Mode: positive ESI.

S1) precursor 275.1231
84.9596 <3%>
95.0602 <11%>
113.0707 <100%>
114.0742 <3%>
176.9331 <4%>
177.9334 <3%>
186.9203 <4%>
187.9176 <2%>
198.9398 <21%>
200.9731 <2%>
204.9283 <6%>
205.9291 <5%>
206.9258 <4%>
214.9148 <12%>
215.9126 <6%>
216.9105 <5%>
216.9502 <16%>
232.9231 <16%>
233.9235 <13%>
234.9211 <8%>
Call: C11H19N2O6+; most likely C11H18N2O6 as [M+H]+. No structure assigned. It comes off at 1.0 min.
Fragment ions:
95.0602 C5H7N2+ loss of C6H12O6
113.0707 C5H9N2O+ loss of C6H10O5
Structure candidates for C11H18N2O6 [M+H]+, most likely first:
OCC1OC(OCCc2cnc[nH]2)C(O)C(O)C1O (in silico) 0.08
OCC1OC(OCCc2ncc[nH]2)C(O)C(O)C1O (in silico) 0.03
other 0.89

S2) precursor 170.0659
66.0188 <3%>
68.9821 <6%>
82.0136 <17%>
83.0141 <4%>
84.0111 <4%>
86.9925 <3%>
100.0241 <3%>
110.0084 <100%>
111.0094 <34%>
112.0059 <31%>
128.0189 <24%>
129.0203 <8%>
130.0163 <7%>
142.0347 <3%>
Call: Unassigned. It comes off at 1.0 min.

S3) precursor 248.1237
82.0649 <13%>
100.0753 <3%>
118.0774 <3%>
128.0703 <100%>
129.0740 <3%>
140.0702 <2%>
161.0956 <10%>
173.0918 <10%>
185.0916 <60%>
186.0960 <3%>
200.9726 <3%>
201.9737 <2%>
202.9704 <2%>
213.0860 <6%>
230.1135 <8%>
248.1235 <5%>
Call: C9H18N3O5+; most likely C9H17N3O5 as [M+H]+. No structure assigned. Class: Carboxylic acids and derivatives. It comes off at 1.1 min.
Fragment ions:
82.0649 C5H8N+ loss of C4H10N2O5
128.0703 C6H10NO2+ loss of C3H8N2O3
173.0918 C7H13N2O3+ loss of C2H5NO2
185.0916 C8H13N2O3+ loss of CH5NO2
213.0860 C9H13N2O4+ loss of H2O + NH3
230.1135 C9H16N3O4+ loss of H2O
248.1235 C9H18N3O5+ precursor
Structure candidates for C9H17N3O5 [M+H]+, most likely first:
2,6-diamino-7-(carboxymethylamino)-7-oxoheptanoic acid, NC(CCCC(N)C(=O)NCC(=O)O)C(=O)O 0.35
other 0.65

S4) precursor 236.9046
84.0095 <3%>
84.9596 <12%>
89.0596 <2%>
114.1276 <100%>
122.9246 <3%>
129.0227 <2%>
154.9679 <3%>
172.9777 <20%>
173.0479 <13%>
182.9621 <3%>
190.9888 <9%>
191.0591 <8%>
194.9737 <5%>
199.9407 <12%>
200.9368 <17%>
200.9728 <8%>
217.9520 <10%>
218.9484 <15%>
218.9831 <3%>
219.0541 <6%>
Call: Unknown. It comes off at 1.1 min.

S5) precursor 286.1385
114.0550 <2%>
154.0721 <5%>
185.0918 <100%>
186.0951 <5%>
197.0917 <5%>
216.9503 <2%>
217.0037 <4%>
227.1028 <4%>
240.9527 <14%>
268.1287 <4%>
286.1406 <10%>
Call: Composition C12H20N3O5+; not identified further. Class: Carboxylic acids and derivatives. It comes off at 1.1 min.
Fragment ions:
154.0721 C4H12NO5+ loss of C8H8N2
185.0918 C8H13N2O3+ loss of C4H7NO2
197.0917 C9H13N2O3+ loss of C3H7NO2
286.1406 C12H20N3O5+ precursor
Structure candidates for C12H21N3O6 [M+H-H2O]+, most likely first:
Nicotianamine, NC(CCNC(CCN1CCC1C(=O)O)C(=O)O)C(=O)O 0.30
other 0.70

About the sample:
Listed for the study as a whole: Bacteria, Fungi
Mass spectrometer: Q Exactive Plus
Sample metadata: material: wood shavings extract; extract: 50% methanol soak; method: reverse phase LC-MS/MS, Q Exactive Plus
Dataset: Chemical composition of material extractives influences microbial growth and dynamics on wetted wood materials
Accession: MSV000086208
